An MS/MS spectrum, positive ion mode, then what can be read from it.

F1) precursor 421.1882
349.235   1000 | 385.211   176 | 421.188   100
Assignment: Unassigned. tR 403 s.

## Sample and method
Source given for the study: environmental samples
Instrument: Q Exactive
Run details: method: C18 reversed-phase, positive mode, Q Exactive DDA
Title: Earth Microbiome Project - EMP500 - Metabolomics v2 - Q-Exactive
